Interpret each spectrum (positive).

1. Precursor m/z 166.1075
[56.0501,11%] [C3H6N+ (C3H10O4 lost)] [58.0658,7%] [C3H8N+ (C3H8O4 lost)] [74.0606,10%] [C3H8NO+ (C3H8O3 lost)]
[84.9601,6%] [114.9719,3%] [115.9644,16%]
[116.9723,7%] [118.0865,83%] [C5H12NO2+ (CH4O2 lost)] [122.0814,4%] [C4H12NO3+ (C2H4O lost)]
[133.9749,6%] [142.9673,24%] [142.9785,5%]
[147.8829,3%] [148.0401,4%] [166.1076,100%] [precursor]
Assignment: The ion is C6H16NO4+. (p = 0.93). RT 8.4 min.
Chance of each structure for C6H15NO4 [M+H]+: 2-hydroxy-N,N-bis(2-hydroxyethyl)ethanamine oxide, [O-][N+](CCO)(CCO)CCO, p=48%; none of these, p=52%

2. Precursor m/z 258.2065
[55.0551,6%] [C4H7+] [57.0707,13%] [C4H9+] [67.0549,8%] [C5H7+ (C9H21NO3 lost)]
[69.0707,11%] [C5H9+ (C9H19NO3 lost)] [71.0862,7%] [C5H11+ (C9H17NO3 lost)] [81.0706,31%] [C6H9+ (C8H19NO3 lost)]
[83.0861,23%] [C6H11+ (C8H17NO3 lost)] [93.0705,10%] [C7H9+ (C7H19NO3 lost)] [95.0860,19%] [C7H11+ (C7H17NO3 lost)]
[97.0653,8%] [C6H9O+ (C8H19NO2 lost)] [97.1015,21%] [C7H13+ (C7H15NO3 lost)] [107.0860,19%] [C8H11+ (C6H17NO3 lost)]
[111.0811,5%] [C7H11O+ (C7H17NO2 lost)] [121.1021,16%] [C9H13+ (C5H15NO3 lost)] [163.1484,44%] [C12H19+ (C2H9NO3 lost)]
[173.1329,15%] [C13H17+ (CH11NO3 lost)] [180.1745,42%] [C12H22N+ (C2H6O3 lost)] [181.1584,25%] [C12H21O+ (C2H7NO2 lost)]
[198.1849,7%] [C12H24NO+ (C2H4O2 lost)] [207.8759,7%] [225.8858,12%]
[226.1802,100%] [C13H24NO2+ (CH4O lost)]
Assignment: Likely formula C14H27NO3 ([M+H]+, ion C14H28NO3+). (p = 0.97). RT 8.5 min.

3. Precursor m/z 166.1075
[56.0501,7%] [C3H6N+ (C3H10O4 lost)] [58.0658,6%] [C3H8N+ (C3H8O4 lost)] [60.0451,3%]
[68.0501,9%] [C4H6N+ (C2H10O4 lost)] [74.0606,8%] [C3H8NO+ (C3H8O3 lost)] [83.9303,3%]
[84.9600,8%] [115.9644,17%] [116.9720,9%]
[118.0866,86%] [C5H12NO2+ (CH4O2 lost)] [122.0811,6%] [C4H12NO3+ (C2H4O lost)] [133.9749,4%]
[142.9668,25%] [142.9782,6%] [148.0394,3%]
[156.9575,4%] [166.1072,100%] [precursor]
Assignment: The ion is C6H16NO4+. (p = 0.93). RT 8.5 min.
Chance of each structure for C6H15NO4 [M+H]+: 2-hydroxy-N,N-bis(2-hydroxyethyl)ethanamine oxide, [O-][N+](CCO)(CCO)CCO, p=48%; none of these, p=52%

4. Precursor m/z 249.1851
[59.0499,23%] [C3H7O+ (C13H18O lost)] [69.0707,11%] [C5H9+ (C11H16O2 lost)] [81.0705,10%] [C6H9+ (C10H16O2 lost)]
[105.0704,9%] [C8H9+ (C8H16O2 lost)] [119.0857,19%] [C9H11+ (C7H14O2 lost)] [121.1016,10%] [C9H13+ (C7H12O2 lost)]
[131.0856,10%] [C10H11+ (C6H14O2 lost)] [133.1013,28%] [C10H13+ (C6H12O2 lost)] [147.1170,13%] [C11H15+ (C5H10O2 lost)]
[161.0962,26%] [C11H13O+ (C5H12O lost)] [161.1325,8%] [C12H17+ (C4H8O2 lost)] [173.1331,9%] [C13H17+ (C3H8O2 lost)]
[175.0582,10%] [175.1120,10%] [C12H15O+ (C4H10O lost)] [189.0738,8%]
[189.1642,18%] [C14H21+ (C2H4O2 lost)] [191.1432,55%] [C13H19O+ (C3H6O lost)] [203.1801,17%] [C15H23+ (CH2O2 lost)]
[207.1750,13%] [C14H23O+ (C2H2O lost)] [213.1647,9%] [C16H21+ (2 H2O lost)] [231.1747,38%] [C16H23O+ (H2O lost)]
[249.1849,100%] [precursor]
Assignment: Likely formula C16H24O2 ([M+H]+, ion C16H25O2+). (p = 0.79). RT 8.5 min.

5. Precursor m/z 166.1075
[56.0502,8%] [C3H6N+ (C3H10O4 lost)] [58.0657,6%] [C3H8N+ (C3H8O4 lost)] [74.0605,9%] [C3H8NO+ (C3H8O3 lost)]
[75.0415,2%] [84.9604,6%] [115.9641,14%]
[116.9721,7%] [118.0866,78%] [C5H12NO2+ (CH4O2 lost)] [122.0809,5%] [C4H12NO3+ (C2H4O lost)]
[133.9747,7%] [142.9670,27%] [142.9783,5%]
[148.0401,3%] [166.1075,100%] [precursor]
Assignment: The ion is C6H16NO4+. (p = 0.93). RT 8.6 min.
Chance of each structure for C6H15NO4 [M+H]+: 2-hydroxy-N,N-bis(2-hydroxyethyl)ethanamine oxide, [O-][N+](CCO)(CCO)CCO, p=48%; none of these, p=52%

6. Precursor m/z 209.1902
[55.0549,6%] [C4H7+ (C10H18O lost)] [57.0706,56%] [C4H9+ (C10H16O lost)] [59.0498,8%] [C3H7O+ (C11H18 lost)]
[69.0704,9%] [C5H9+ (C9H16O lost)] [83.0497,7%] [C5H7O+ (C9H18 lost)] [83.0861,24%] [C6H11+ (C8H14O lost)]
[85.0653,53%] [C5H9O+ (C9H16 lost)] [85.1017,25%] [C6H13+ (C8H12O lost)] [93.0701,12%] [C7H9+ (C7H16O lost)]
[95.0859,34%] [C7H11+ (C7H14O lost)] [107.0860,24%] [C8H11+ (C6H14O lost)] [109.1015,30%] [C8H13+ (C6H12O lost)]
[111.0807,11%] [C7H11O+ (C7H14 lost)] [117.9600,22%] [121.1012,12%] [C9H13+ (C5H12O lost)]
[125.0962,29%] [C8H13O+ (C6H12 lost)] [135.1168,30%] [C10H15+ (C4H10O lost)] [153.1275,37%] [C10H17O+ (C4H8 lost)]
[167.1430,13%] [C11H19O+ (C3H6 lost)] [191.1797,7%] [C14H23+ (H2O lost)] [203.9380,13%]
[209.1900,100%] [precursor]
Assignment: The ion is C14H25O+. (p = 1.00). RT 8.7 min.
Chance of each structure for C14H24O [M+H]+: 7,11-dimethyldodeca-6,10-dien-5-one, CCCCC(=O)C=C(C)CCC=C(C)C, p=20%; 2,6,10-trimethylundeca-5,9-dien-4-one, CC(C)=CCCC(C)=CC(=O)CC(C)C, p=3%; none of these, p=77%

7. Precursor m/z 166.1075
[56.0502,6%] [C3H6N+ (C3H10O4 lost)] [58.0659,6%] [C3H8N+ (C3H8O4 lost)] [74.0607,11%] [C3H8NO+ (C3H8O3 lost)]
[84.9603,9%] [107.0492,2%] [115.9643,13%]
[116.9723,5%] [118.0865,82%] [C5H12NO2+ (CH4O2 lost)] [122.0815,6%] [C4H12NO3+ (C2H4O lost)]
[133.9754,4%] [142.9671,32%] [142.9784,5%]
[166.1077,100%] [precursor]
Assignment: The ion is C6H16NO4+. (p = 0.93). RT 8.7 min.
Chance of each structure for C6H15NO4 [M+H]+: 2-hydroxy-N,N-bis(2-hydroxyethyl)ethanamine oxide, [O-][N+](CCO)(CCO)CCO, p=48%; none of these, p=52%

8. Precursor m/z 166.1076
[56.0501,9%] [C3H6N+ (C3H10O4 lost)] [58.0657,7%] [C3H8N+ (C3H8O4 lost)] [74.0606,9%] [C3H8NO+ (C3H8O3 lost)]
[84.9601,7%] [115.9644,12%] [116.9720,8%]
[118.0865,74%] [C5H12NO2+ (CH4O2 lost)] [122.0818,5%] [C4H12NO3+ (C2H4O lost)] [133.9749,5%]
[142.9669,24%] [142.9785,6%] [148.0384,3%]
[156.9578,5%] [166.1076,100%] [precursor]
Assignment: The ion is C6H16NO4+. (p = 0.93). RT 8.8 min.
Chance of each structure for C6H15NO4 [M+H]+: 2-hydroxy-N,N-bis(2-hydroxyethyl)ethanamine oxide, [O-][N+](CCO)(CCO)CCO, p=48%; none of these, p=52%

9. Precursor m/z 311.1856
[57.0706,6%] [C4H9+] [107.0857,6%] [C8H11+] [139.1117,12%] [C9H15O+ (C8H12O4 lost)]
[167.1068,53%] [C10H15O2+ (C7H12O3 lost)] [206.9147,5%] [209.1175,24%] [C12H17O3+ (C5H10O2 lost)]
[224.2784,6%] [237.1115,10%] [265.1502,9%]
[265.1800,100%] [C16H25O3+ (CH2O2 lost)] [293.1746,48%] [C17H25O4+ (H2O lost)]
Assignment: The ion is C17H27O5+. This ion alone may not settle the call. (p = 0.92). RT 8.8 min.

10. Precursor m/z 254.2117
[55.0553,5%] [C4H7+ (C11H21NO2 lost)] [57.0280,5%] [67.0551,9%] [C5H7+ (C10H21NO2 lost)]
[83.0855,7%] [C6H11+ (C9H17NO2 lost)] [85.0292,6%] [C4H5O2+ (C11H23N lost)] [90.9774,21%]
[93.0706,7%] [C7H9+ (C8H19NO2 lost)] [95.0860,35%] [C7H11+ (C8H17NO2 lost)] [100.1125,77%] [C6H14N+ (C9H14O2 lost)]
[109.1017,18%] [C8H13+ (C7H15NO2 lost)] [119.0857,13%] [C9H11+ (C6H17NO2 lost)] [137.0965,18%] [C9H13O+ (C6H15NO lost)]
[155.1067,100%] [C9H15O2+ (C6H13N lost)] [159.8185,6%] [183.9994,6%]
[184.0182,6%] [218.1315,23%] [224.0723,6%]
[234.9867,6%] [235.0639,6%] [248.9012,6%]
[254.2139,7%] [precursor]
Assignment: The ion is C15H28NO2+. (p = 0.99). RT 8.9 min.

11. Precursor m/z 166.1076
[56.0501,7%] [C3H6N+ (C3H10O4 lost)] [58.0658,5%] [C3H8N+ (C3H8O4 lost)] [74.0605,8%] [C3H8NO+ (C3H8O3 lost)]
[84.9602,5%] [115.9642,15%] [116.9720,7%]
[118.0865,69%] [C5H12NO2+ (CH4O2 lost)] [122.0813,5%] [C4H12NO3+ (C2H4O lost)] [133.9747,4%]
[141.1811,2%] [142.9668,23%] [142.9778,4%]
[166.1075,100%] [precursor]
Assignment: The ion is C6H16NO4+. (p = 0.93). RT 8.9 min.
Chance of each structure for C6H15NO4 [M+H]+: 2-hydroxy-N,N-bis(2-hydroxyethyl)ethanamine oxide, [O-][N+](CCO)(CCO)CCO, p=48%; none of these, p=52%

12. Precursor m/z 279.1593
[69.0341,37%] [C4H5O+] [81.0704,11%] [C6H9+ (C10H14O4 lost)] [83.0495,7%] [C5H7O+ (C11H16O3 lost)]
[93.0704,12%] [C7H9+ (C9H14O4 lost)] [99.0809,16%] [C6H11O+ (C10H12O3 lost)] [107.0860,14%] [C8H11+ (C8H12O4 lost)]
[121.0647,27%] [C8H9O+ (C8H14O3 lost)] [125.0961,46%] [C8H13O+ (C8H10O3 lost)] [135.0807,9%] [C9H11O+ (C7H12O3 lost)]
[149.0599,43%] [C9H9O2+ (C7H14O2 lost)] [163.0760,9%] [C10H11O2+ (C6H12O2 lost)] [181.0859,100%] [C10H13O3+ (C6H10O lost)]
[195.1015,55%] [C11H15O3+ (C5H8O lost)] [218.8149,15%] [219.0571,8%]
[223.0970,15%] [C12H15O4+ (C4H8 lost)] [255.8813,7%]
Assignment: Likely formula C16H22O4 ([M+H]+, ion C16H23O4+). (p = 0.74). RT 8.9 min.

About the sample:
Acquired on: Q Exactive HF
Run type: blank
Data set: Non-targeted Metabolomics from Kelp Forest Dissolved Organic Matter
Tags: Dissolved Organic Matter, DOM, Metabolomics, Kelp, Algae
